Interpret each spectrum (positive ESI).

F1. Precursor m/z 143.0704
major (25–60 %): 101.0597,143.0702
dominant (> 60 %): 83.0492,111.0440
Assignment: The ion is C7H11O3+. It comes off at 3.7 min.
Assigned peaks: 83.0492 C5H7O+ loss of C2H4O2; 101.0597 C5H9O2+ loss of C2H2O; 111.0440 C6H7O2+ loss of CH4O; 143.0702 C7H11O3+ precursor

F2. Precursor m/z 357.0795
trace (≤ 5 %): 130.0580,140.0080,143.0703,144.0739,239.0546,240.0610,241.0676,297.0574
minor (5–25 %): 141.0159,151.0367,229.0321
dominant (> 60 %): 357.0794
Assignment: Ion C13H18NaO10+, likely [M+Na]+ of C13H18O10; structure open. Likely class: Carboxylic acids and derivatives. It comes off at 3.7 min.
Assigned peaks: 141.0159 C4H6NaO4+; 143.0703 C7H11O3+; 151.0367 C6H8NaO3+; 229.0321 C7H10NaO7+ loss of C6H8O3; 239.0546 C11H11O6+ loss of C2H7NaO4; 241.0676 C9H14NaO6+ loss of C4H4O4; 297.0574 C11H14NaO8+ loss of C2H4O2; 357.0794 C13H18NaO10+ precursor

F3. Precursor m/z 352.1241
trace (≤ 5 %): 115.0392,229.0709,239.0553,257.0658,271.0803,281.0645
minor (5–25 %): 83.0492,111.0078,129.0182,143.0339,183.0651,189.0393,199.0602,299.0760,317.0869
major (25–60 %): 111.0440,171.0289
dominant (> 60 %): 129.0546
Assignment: The ion is C13H22NO10+. It comes off at 3.7 min.
Assigned peaks: 83.0492 C5H7O+; 111.0078 C5H3O3+; 111.0440 C6H7O2+; 115.0392 C5H7O3+; 129.0182 C5H5O4+; 129.0546 C6H9O3+; 143.0339 C6H7O4+; 171.0289 C7H7O5+ loss of C6H15NO5; 183.0651 C9H11O4+ loss of C4H11NO6; 189.0393 C7H9O6+ loss of C6H13NO4; 199.0602 C9H11O5+ loss of C4H11NO5; 229.0709 C10H13O6+ loss of C3H9NO4; 239.0553 C11H11O6+ loss of C2H11NO4; 257.0658 C11H13O7+ loss of C2H9NO3; 271.0803 C12H15O7+ loss of CH7NO3; 281.0645 C13H13O7+ loss of H9NO3; 299.0760 C13H15O8+ loss of 2 H2O + NH3; 317.0869 C13H17O9+ loss of H2O + NH3

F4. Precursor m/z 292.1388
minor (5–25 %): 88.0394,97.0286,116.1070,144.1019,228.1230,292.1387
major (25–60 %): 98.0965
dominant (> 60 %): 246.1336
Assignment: Level 3: related to the [M+H]+ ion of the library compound, CCC(C)C(NC(C)C(O)O)C(=O)O, with +C3H2O3 (+86.0004 Da). 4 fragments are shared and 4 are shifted. Likely C12H21NO7, observed as [M+H]+. The formula is firmer than the structure. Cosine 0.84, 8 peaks. It comes off at 3.7 min.
Assigned peaks: 88.0394 C3H6NO2+; 98.0965 C6H12N+ loss of C6H10O7; 116.1070 C6H14NO+ loss of C6H8O6; 144.1019 C7H14NO2+ loss of C5H8O5; 228.1230 C11H18NO4+ loss of CH2O2 + H2O; 246.1336 C11H20NO5+ loss of CH2O2; 292.1387 C12H22NO7+ precursor

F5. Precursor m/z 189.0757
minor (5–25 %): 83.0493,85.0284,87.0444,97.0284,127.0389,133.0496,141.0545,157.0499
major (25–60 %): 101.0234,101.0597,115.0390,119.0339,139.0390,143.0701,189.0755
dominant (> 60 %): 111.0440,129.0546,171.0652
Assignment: The ion is C8H13O5+. It comes off at 3.7 min.
Assigned peaks: 83.0493 C5H7O+ loss of C3H6O4; 85.0284 C4H5O2+ loss of C4H8O3; 87.0444 C4H7O2+ loss of C4H6O3; 97.0284 C5H5O2+ loss of C3H8O3; 101.0234 C4H5O3+ loss of C4H8O2; 101.0597 C5H9O2+ loss of C3H4O3; 111.0440 C6H7O2+ loss of C2H6O3; 115.0390 C5H7O3+ loss of C3H6O2; 119.0339 C4H7O4+ loss of C4H6O; 127.0389 C6H7O3+ loss of C2H6O2; 129.0546 C6H9O3+ loss of C2H4O2; 133.0496 C5H9O4+ loss of C3H4O; 139.0390 C7H7O3+ loss of CH6O2; 141.0545 C7H9O3+ loss of CH4O2; 143.0701 C7H11O3+ loss of CH2O2; 157.0499 C7H9O4+ loss of CH4O; 171.0652 C8H11O4+ loss of H2O; 189.0755 C8H13O5+ precursor

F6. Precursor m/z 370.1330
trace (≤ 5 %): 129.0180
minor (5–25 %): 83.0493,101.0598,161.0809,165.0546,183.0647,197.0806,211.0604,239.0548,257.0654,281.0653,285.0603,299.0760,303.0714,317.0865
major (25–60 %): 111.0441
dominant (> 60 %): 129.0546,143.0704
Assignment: Ion C13H24NO11+, likely [M+NH4]+ of C13H20O11; structure open. It comes off at 3.7 min.
Assigned peaks: 83.0493 C5H7O+; 101.0598 C5H9O2+; 111.0441 C6H7O2+; 129.0180 C5H5O4+; 129.0546 C6H9O3+; 143.0704 C7H11O3+; 161.0809 C7H13O4+; 165.0546 C9H9O3+; 183.0647 C9H11O4+ loss of C4H13NO7; 197.0806 C10H13O4+ loss of C3H11NO7; 211.0604 C10H11O5+ loss of C3H13NO6; 239.0548 C11H11O6+ loss of C2H13NO5; 257.0654 C11H13O7+ loss of C2H11NO4; 281.0653 C13H13O7+ loss of H11NO4; 285.0603 C12H13O8+ loss of CH11NO3; 299.0760 C13H15O8+ loss of H9NO3; 303.0714 C12H15O9+ loss of CH9NO2; 317.0865 C13H17O9+ loss of 2 H2O + NH3

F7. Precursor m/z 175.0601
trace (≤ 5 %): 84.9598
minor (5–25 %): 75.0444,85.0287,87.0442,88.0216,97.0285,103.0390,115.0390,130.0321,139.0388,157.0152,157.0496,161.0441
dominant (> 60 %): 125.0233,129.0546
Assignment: The ion is C7H11O5+. It comes off at 3.7 min.
Assigned peaks: 75.0444 C3H7O2+ loss of C4H4O3; 85.0287 C4H5O2+ loss of C3H6O3; 87.0442 C4H7O2+ loss of C3H4O3; 97.0285 C5H5O2+ loss of C2H6O3; 103.0390 C4H7O3+ loss of C3H4O2; 115.0390 C5H7O3+ loss of C2H4O2; 125.0233 C6H5O3+ loss of CH6O2; 129.0546 C6H9O3+ loss of CH2O2; 139.0388 C7H7O3+ loss of 2 H2O; 157.0496 C7H9O4+ loss of H2O; 161.0441 C6H9O5+ loss of CH2

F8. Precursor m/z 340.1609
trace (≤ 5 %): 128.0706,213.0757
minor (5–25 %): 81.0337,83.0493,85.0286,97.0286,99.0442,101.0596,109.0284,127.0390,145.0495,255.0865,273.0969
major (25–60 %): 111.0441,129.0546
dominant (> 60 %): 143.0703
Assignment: Ion C13H26NO9+, likely [M+NH4]+ of C13H22O9; structure open. It comes off at 3.7 min.
Assigned peaks: 81.0337 C5H5O+; 83.0493 C5H7O+; 85.0286 C4H5O2+; 97.0286 C5H5O2+; 99.0442 C5H7O2+; 101.0596 C5H9O2+; 109.0284 C6H5O2+; 111.0441 C6H7O2+; 127.0390 C6H7O3+; 129.0546 C6H9O3+; 143.0703 C7H11O3+ loss of C6H15NO6; 145.0495 C6H9O4+ loss of C7H17NO5; 213.0757 C10H13O5+ loss of C3H13NO4; 255.0865 C12H15O6+ loss of CH11NO3; 273.0969 C12H17O7+ loss of CH9NO2

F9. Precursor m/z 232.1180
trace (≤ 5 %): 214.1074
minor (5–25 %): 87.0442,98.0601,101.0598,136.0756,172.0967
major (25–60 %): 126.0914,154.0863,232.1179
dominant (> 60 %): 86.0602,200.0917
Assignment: Ion C10H18NO5+, likely [M+H]+ of C10H17NO5; structure open. Likely class: Carboxylic acids and derivatives. It comes off at 3.7 min.
Assigned peaks: 86.0602 C4H8NO+ loss of C6H10O4; 87.0442 C4H7O2+ loss of C6H11NO3; 98.0601 C5H8NO+ loss of C5H10O4; 101.0598 C5H9O2+ loss of C5H9NO3; 126.0914 C7H12NO+ loss of C3H6O4; 136.0756 C8H10NO+ loss of C2H8O4; 154.0863 C8H12NO2+ loss of C2H6O3; 172.0967 C8H14NO3+ loss of C2H4O2; 200.0917 C9H14NO4+ loss of CH4O; 214.1074 C10H16NO4+ loss of H2O; 232.1179 C10H18NO5+ precursor

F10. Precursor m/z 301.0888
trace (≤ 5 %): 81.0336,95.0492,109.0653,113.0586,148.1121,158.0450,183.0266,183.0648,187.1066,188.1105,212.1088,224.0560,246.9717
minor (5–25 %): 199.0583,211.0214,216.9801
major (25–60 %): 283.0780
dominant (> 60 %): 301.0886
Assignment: Ion C11H18NaO8+, likely [M+Na]+ of C11H18O8; structure open. It comes off at 3.7 min.
Assigned peaks: 81.0336 C5H5O+; 95.0492 C6H7O+; 109.0653 C7H9O+ loss of C4H9NaO7; 183.0266 C6H8NaO5+ loss of C5H10O3; 183.0648 C9H11O4+ loss of C2H7NaO4; 199.0583 C7H12NaO5+ loss of C4H6O3; 211.0214 C7H8NaO6+ loss of C4H10O2; 283.0780 C11H16NaO7+ loss of H2O; 301.0886 C11H18NaO8+ precursor

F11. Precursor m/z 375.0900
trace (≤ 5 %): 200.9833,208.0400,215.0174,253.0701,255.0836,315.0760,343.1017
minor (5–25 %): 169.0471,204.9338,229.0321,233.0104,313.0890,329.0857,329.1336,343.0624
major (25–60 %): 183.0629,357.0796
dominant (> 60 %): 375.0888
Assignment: Ion C13H20NaO11+, likely [M+Na]+ of C13H20O11; structure open. It comes off at 3.7 min.
Assigned peaks: 169.0471 C6H10NaO4+; 183.0629 C7H12NaO4+ loss of C6H8O7; 215.0174 C6H8NaO7+ loss of C7H12O4; 229.0321 C7H10NaO7+ loss of C6H10O4; 253.0701 C12H13O6+ loss of CH7NaO5; 255.0836 C10H16NaO6+ loss of C3H4O5; 313.0890 C12H18NaO8+ loss of CH2O3; 329.0857 C12H18NaO9+ loss of CH2O2; 343.0624 C12H16NaO10+ loss of CH4O; 357.0796 C13H18NaO10+ loss of H2O; 375.0888 C13H20NaO11+ precursor

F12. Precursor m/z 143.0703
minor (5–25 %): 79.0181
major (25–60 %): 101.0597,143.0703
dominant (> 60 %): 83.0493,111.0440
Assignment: The ion is C7H11O3+. It comes off at 3.8 min.
Assigned peaks: 79.0181 C5H3O+ loss of C2H8O2; 83.0493 C5H7O+ loss of C2H4O2; 101.0597 C5H9O2+ loss of C2H2O; 111.0440 C6H7O2+ loss of CH4O; 143.0703 C7H11O3+ precursor

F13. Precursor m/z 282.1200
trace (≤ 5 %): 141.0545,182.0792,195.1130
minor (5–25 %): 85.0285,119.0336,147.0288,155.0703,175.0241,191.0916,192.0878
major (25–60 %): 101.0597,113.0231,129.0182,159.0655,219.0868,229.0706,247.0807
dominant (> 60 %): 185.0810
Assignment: Ion C10H20NO8+, likely [M+NH4]+ of C10H16O8; structure open. It comes off at 3.8 min.
Assigned peaks: 85.0285 C4H5O2+ loss of C6H15NO6; 101.0597 C5H9O2+ loss of C5H11NO6; 113.0231 C5H5O3+ loss of C5H15NO5; 119.0336 C4H7O4+ loss of C6H13NO4; 129.0182 C5H5O4+ loss of C5H15NO4; 141.0545 C7H9O3+ loss of C3H11NO5; 147.0288 C5H7O5+ loss of C5H13NO3; 155.0703 C8H11O3+ loss of C2H9NO5; 159.0655 C7H11O4+ loss of C3H9NO4; 185.0810 C9H13O4+ loss of CH7NO4; 191.0916 C8H15O5+ loss of C2H5NO3; 192.0878 C7H14NO5+ loss of C3H6O3; 219.0868 C9H15O6+ loss of CH5NO2; 229.0706 C10H13O6+ loss of 2 H2O + NH3; 247.0807 C10H15O7+ loss of H2O + NH3

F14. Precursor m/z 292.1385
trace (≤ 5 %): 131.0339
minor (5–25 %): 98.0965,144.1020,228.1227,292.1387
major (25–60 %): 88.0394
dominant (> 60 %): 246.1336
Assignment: Ion C12H22NO7+, likely [M+H]+ of C12H21NO7; structure open. Likely class: Carboxylic acids and derivatives. It comes off at 3.8 min.
Assigned peaks: 88.0394 C3H6NO2+; 98.0965 C6H12N+ loss of C6H10O7; 131.0339 C5H7O4+ loss of C7H15NO3; 144.1020 C7H14NO2+ loss of C5H8O5; 228.1227 C11H18NO4+ loss of CH2O2 + H2O; 246.1336 C11H20NO5+ loss of CH2O2; 292.1387 C12H22NO7+ precursor

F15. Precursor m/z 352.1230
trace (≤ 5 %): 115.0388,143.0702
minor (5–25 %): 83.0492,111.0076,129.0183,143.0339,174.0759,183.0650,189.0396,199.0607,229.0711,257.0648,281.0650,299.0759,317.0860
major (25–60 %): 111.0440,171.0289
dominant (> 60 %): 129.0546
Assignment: Ion C13H22NO10+, likely [M+NH4]+ of C13H18O10; structure open. It comes off at 3.8 min.
Assigned peaks: 83.0492 C5H7O+; 111.0076 C5H3O3+; 111.0440 C6H7O2+; 115.0388 C5H7O3+; 129.0183 C5H5O4+; 129.0546 C6H9O3+; 143.0339 C6H7O4+; 143.0702 C7H11O3+; 171.0289 C7H7O5+ loss of C6H15NO5; 174.0759 C7H12NO4+ loss of C6H10O6; 183.0650 C9H11O4+ loss of C4H11NO6; 189.0396 C7H9O6+ loss of C6H13NO4; 199.0607 C9H11O5+ loss of C4H11NO5; 229.0711 C10H13O6+ loss of C3H9NO4; 257.0648 C11H13O7+ loss of C2H9NO3; 281.0650 C13H13O7+ loss of H9NO3; 299.0759 C13H15O8+ loss of 2 H2O + NH3; 317.0860 C13H17O9+ loss of H2O + NH3

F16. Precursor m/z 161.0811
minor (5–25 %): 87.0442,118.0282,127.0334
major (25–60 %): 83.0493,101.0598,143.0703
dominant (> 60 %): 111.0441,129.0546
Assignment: Ion C7H13O4+, likely [M+H]+ of C7H12O4; structure open. It comes off at 3.8 min.
Chance of each structure for C7H12O4 [M+H]+: Methyl hexanedioate, COC(=O)CCCCC(=O)O, p=0.20; pimelic acid, O=C(O)CCCCCC(=O)O, p=0.05; other, p=0.75
Assigned peaks: 83.0493 C5H7O+ loss of C2H6O3; 87.0442 C4H7O2+ loss of C3H6O2; 101.0598 C5H9O2+ loss of C2H4O2; 111.0441 C6H7O2+ loss of CH6O2; 129.0546 C6H9O3+ loss of CH4O; 143.0703 C7H11O3+ loss of H2O

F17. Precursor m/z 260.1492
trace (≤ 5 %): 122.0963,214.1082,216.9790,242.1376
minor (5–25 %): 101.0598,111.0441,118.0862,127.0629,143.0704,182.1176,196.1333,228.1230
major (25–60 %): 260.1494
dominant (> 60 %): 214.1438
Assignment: Ion C12H22NO5+, likely [M+H]+ of C12H21NO5; structure open. Likely class: Carboxylic acids and derivatives. It comes off at 3.8 min.
Chance of each structure for C12H21NO5 [M+H]+: 2-[(6-methoxy-6-oxohexanoyl)amino]-3-methylbutanoic acid, COC(=O)CCCCC(=O)NC(C(=O)O)C(C)C, p=0.11; other, p=0.89
Assigned peaks: 101.0598 C5H9O2+ loss of C7H13NO3; 111.0441 C6H7O2+ loss of C6H15NO3; 118.0862 C5H12NO2+ loss of C7H10O3; 122.0963 C8H12N+ loss of C4H10O5; 143.0704 C7H11O3+ loss of C5H11NO2; 182.1176 C10H16NO2+ loss of C2H6O3; 196.1333 C11H18NO2+ loss of CH2O2 + H2O; 214.1082 C10H16NO4+ loss of C2H6O; 214.1438 C11H20NO3+ loss of CH2O2; 228.1230 C11H18NO4+ loss of CH4O; 242.1376 C12H20NO4+ loss of H2O; 260.1494 C12H22NO5+ precursor

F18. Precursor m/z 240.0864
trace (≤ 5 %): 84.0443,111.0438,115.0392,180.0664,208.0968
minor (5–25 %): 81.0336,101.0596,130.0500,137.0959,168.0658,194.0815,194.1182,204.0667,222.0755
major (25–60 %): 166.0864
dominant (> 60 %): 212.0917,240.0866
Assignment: The ion is C11H14NO5+. It comes off at 3.8 min.
Assigned peaks: 81.0336 C5H5O+ loss of C6H9NO4; 84.0443 C4H6NO+ loss of C7H8O4; 101.0596 C5H9O2+ loss of C6H5NO3; 111.0438 C6H7O2+ loss of C5H7NO3; 115.0392 C5H7O3+ loss of C6H7NO2; 130.0500 C5H8NO3+ loss of C6H6O2; 137.0959 C9H13O+ loss of C2HNO4; 166.0864 C9H12NO2+ loss of C2H2O3; 168.0658 C8H10NO3+ loss of C3H4O2; 180.0664 C9H10NO3+ loss of C2H4O2; 194.0815 C10H12NO3+ loss of CH2O2; 212.0917 C10H14NO4+ loss of CO; 222.0755 C11H12NO4+ loss of H2O; 240.0866 C11H14NO5+ precursor

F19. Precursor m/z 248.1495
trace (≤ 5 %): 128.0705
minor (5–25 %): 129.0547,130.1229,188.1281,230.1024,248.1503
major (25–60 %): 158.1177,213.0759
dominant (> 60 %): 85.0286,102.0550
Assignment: acylcarnitine; CAR 4:0;O; C11H21NO5; [M+H]+. It comes off at 3.8 min.
Assigned peaks: 85.0286 C4H5O2+ loss of C7H17NO3; 102.0550 C4H8NO2+ loss of C7H14O3; 128.0705 C6H10NO2+ loss of C5H12O3; 129.0547 C6H9O3+ loss of C5H13NO2; 130.1229 C7H16NO+ loss of C4H6O4; 158.1177 C8H16NO2+ loss of C3H6O3; 188.1281 C9H18NO3+ loss of C2H4O2; 248.1503 C11H22NO5+ precursor

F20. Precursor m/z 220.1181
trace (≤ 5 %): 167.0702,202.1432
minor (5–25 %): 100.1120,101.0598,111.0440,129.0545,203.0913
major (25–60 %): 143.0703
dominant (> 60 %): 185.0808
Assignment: The ion is C9H18NO5+. It comes off at 3.8 min.
Assigned peaks: 101.0598 C5H9O2+ loss of C4H9NO3; 111.0440 C6H7O2+ loss of C3H11NO3; 129.0545 C6H9O3+ loss of C3H9NO2; 143.0703 C7H11O3+ loss of C2H7NO2; 167.0702 C9H11O3+ loss of 2 H2O + NH3; 185.0808 C9H13O4+ loss of H2O + NH3; 203.0913 C9H15O5+ loss of NH3

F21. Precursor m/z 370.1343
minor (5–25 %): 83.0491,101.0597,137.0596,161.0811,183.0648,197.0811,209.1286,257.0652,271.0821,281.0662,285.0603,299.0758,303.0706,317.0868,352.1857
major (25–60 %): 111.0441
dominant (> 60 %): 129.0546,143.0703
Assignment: Ion C13H24NO11+, likely [M+NH4]+ of C13H20O11; structure open. It comes off at 3.8 min.
Assigned peaks: 83.0491 C5H7O+; 101.0597 C5H9O2+; 111.0441 C6H7O2+; 129.0546 C6H9O3+; 137.0596 C8H9O2+; 143.0703 C7H11O3+; 161.0811 C7H13O4+; 183.0648 C9H11O4+ loss of C4H13NO7; 197.0811 C10H13O4+ loss of C3H11NO7; 257.0652 C11H13O7+ loss of C2H11NO4; 271.0821 C12H15O7+ loss of CH9NO4; 281.0662 C13H13O7+ loss of H11NO4; 285.0603 C12H13O8+ loss of CH11NO3; 299.0758 C13H15O8+ loss of H9NO3; 303.0706 C12H15O9+ loss of CH9NO2; 317.0868 C13H17O9+ loss of 2 H2O + NH3

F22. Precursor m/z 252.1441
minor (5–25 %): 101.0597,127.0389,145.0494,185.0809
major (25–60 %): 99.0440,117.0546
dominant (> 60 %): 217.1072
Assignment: Ion C10H22NO6+, likely [M+NH4]+ of C10H18O6; structure open. It comes off at 3.8 min.
Assigned peaks: 99.0440 C5H7O2+ loss of C5H15NO4; 101.0597 C5H9O2+ loss of C5H13NO4; 117.0546 C5H9O3+ loss of C5H13NO3; 127.0389 C6H7O3+ loss of C4H15NO3; 185.0809 C9H13O4+ loss of CH9NO2; 217.1072 C10H17O5+ loss of H2O + NH3

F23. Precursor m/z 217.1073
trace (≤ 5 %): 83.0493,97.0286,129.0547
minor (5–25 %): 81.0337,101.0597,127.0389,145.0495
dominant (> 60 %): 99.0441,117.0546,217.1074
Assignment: The ion is C10H17O5+. It comes off at 3.8 min.
Assigned peaks: 81.0337 C5H5O+ loss of C5H12O4; 83.0493 C5H7O+ loss of C5H10O4; 97.0286 C5H5O2+ loss of C5H12O3; 99.0441 C5H7O2+ loss of C5H10O3; 101.0597 C5H9O2+ loss of C5H8O3; 117.0546 C5H9O3+ loss of C5H8O2; 127.0389 C6H7O3+ loss of C4H10O2; 129.0547 C6H9O3+ loss of C4H8O2; 145.0495 C6H9O4+ loss of C4H8O; 217.1074 C10H17O5+ precursor

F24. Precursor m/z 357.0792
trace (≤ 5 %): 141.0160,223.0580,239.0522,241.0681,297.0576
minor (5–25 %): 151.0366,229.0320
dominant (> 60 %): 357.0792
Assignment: Ion C13H18NaO10+, likely [M+Na]+ of C13H18O10; structure open. It comes off at 3.8 min.
Assigned peaks: 141.0160 C4H6NaO4+; 151.0366 C6H8NaO3+; 223.0580 C9H12NaO5+ loss of C4H6O5; 229.0320 C7H10NaO7+ loss of C6H8O3; 239.0522 C9H12NaO6+ loss of C4H6O4; 241.0681 C9H14NaO6+ loss of C4H4O4; 297.0576 C11H14NaO8+ loss of C2H4O2; 357.0792 C13H18NaO10+ precursor

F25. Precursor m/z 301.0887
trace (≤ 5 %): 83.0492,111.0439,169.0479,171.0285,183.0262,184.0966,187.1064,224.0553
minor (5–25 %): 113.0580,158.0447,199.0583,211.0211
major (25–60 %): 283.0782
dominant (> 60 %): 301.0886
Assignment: Ion C11H18NaO8+, likely [M+Na]+ of C11H18O8; structure open. It comes off at 3.8 min.
Assigned peaks: 83.0492 C5H7O+; 111.0439 C6H7O2+ loss of C5H11NaO6; 113.0580 C4H10NaO2+ loss of C7H8O6; 169.0479 C6H10NaO4+ loss of C5H8O4; 171.0285 C7H7O5+ loss of C4H11NaO3; 183.0262 C6H8NaO5+ loss of C5H10O3; 199.0583 C7H12NaO5+ loss of C4H6O3; 211.0211 C7H8NaO6+ loss of C4H10O2; 283.0782 C11H16NaO7+ loss of H2O; 301.0886 C11H18NaO8+ precursor

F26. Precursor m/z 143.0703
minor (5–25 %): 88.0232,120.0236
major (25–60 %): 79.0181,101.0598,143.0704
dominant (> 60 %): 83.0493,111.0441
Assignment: The ion is C7H11O3+. Possibly formed in the source. It comes off at 3.9 min.
Assigned peaks: 79.0181 C5H3O+ loss of C2H8O2; 83.0493 C5H7O+ loss of C2H4O2; 101.0598 C5H9O2+ loss of C2H2O; 111.0441 C6H7O2+ loss of CH4O; 143.0704 C7H11O3+ precursor

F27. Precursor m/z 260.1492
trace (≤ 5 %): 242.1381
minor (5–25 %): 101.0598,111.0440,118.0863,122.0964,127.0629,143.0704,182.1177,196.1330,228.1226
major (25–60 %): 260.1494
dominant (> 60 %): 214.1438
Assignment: Ion C12H22NO5+, likely [M+H]+ of C12H21NO5; structure open. Likely class: Carboxylic acids and derivatives. It comes off at 3.9 min.
Chance of each structure for C12H21NO5 [M+H]+: 2-[(6-methoxy-6-oxohexanoyl)amino]-3-methylbutanoic acid, COC(=O)CCCCC(=O)NC(C(=O)O)C(C)C, p=0.26; other, p=0.74
Assigned peaks: 101.0598 C5H9O2+ loss of C7H13NO3; 111.0440 C6H7O2+ loss of C6H15NO3; 118.0863 C5H12NO2+ loss of C7H10O3; 122.0964 C8H12N+ loss of C4H10O5; 143.0704 C7H11O3+ loss of C5H11NO2; 182.1177 C10H16NO2+ loss of C2H6O3; 196.1330 C11H18NO2+ loss of CH2O2 + H2O; 214.1438 C11H20NO3+ loss of CH2O2; 228.1226 C11H18NO4+ loss of CH4O; 242.1381 C12H20NO4+ loss of H2O; 260.1494 C12H22NO5+ precursor

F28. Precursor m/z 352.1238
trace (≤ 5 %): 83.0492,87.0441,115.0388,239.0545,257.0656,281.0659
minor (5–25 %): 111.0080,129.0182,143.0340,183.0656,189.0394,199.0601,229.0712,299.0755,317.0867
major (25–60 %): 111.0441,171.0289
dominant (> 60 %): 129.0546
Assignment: The ion is C13H22NO10+. It comes off at 3.9 min.
Assigned peaks: 83.0492 C5H7O+; 87.0441 C4H7O2+; 111.0080 C5H3O3+; 111.0441 C6H7O2+; 115.0388 C5H7O3+; 129.0182 C5H5O4+; 129.0546 C6H9O3+; 143.0340 C6H7O4+; 171.0289 C7H7O5+ loss of C6H15NO5; 183.0656 C9H11O4+ loss of C4H11NO6; 189.0394 C7H9O6+ loss of C6H13NO4; 199.0601 C9H11O5+ loss of C4H11NO5; 229.0712 C10H13O6+ loss of C3H9NO4; 239.0545 C11H11O6+ loss of C2H11NO4; 257.0656 C11H13O7+ loss of C2H9NO3; 281.0659 C13H13O7+ loss of H9NO3; 299.0755 C13H15O8+ loss of 2 H2O + NH3; 317.0867 C13H17O9+ loss of H2O + NH3

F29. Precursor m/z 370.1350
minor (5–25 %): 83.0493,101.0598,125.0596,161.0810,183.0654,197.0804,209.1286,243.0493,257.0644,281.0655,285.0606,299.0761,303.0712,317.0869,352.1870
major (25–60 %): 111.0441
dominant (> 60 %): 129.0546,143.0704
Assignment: Ion C13H24NO11+, likely [M+NH4]+ of C13H20O11; structure open. It comes off at 3.9 min.
Assigned peaks: 83.0493 C5H7O+; 101.0598 C5H9O2+; 111.0441 C6H7O2+; 125.0596 C7H9O2+; 129.0546 C6H9O3+; 143.0704 C7H11O3+; 161.0810 C7H13O4+; 183.0654 C9H11O4+ loss of C4H13NO7; 197.0804 C10H13O4+ loss of C3H11NO7; 243.0493 C10H11O7+ loss of C3H13NO4; 257.0644 C11H13O7+ loss of C2H11NO4; 281.0655 C13H13O7+ loss of H11NO4; 285.0606 C12H13O8+ loss of CH11NO3; 299.0761 C13H15O8+ loss of H9NO3; 303.0712 C12H15O9+ loss of CH9NO2; 317.0869 C13H17O9+ loss of 2 H2O + NH3

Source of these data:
Species: Serratia plymuthica
Instrument: Q-Exactive
Preparation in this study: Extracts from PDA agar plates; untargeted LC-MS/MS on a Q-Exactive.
Medium: PDA agar
Treatment: monoculture
Study: Fusarium - Serratia Interaction
Accession: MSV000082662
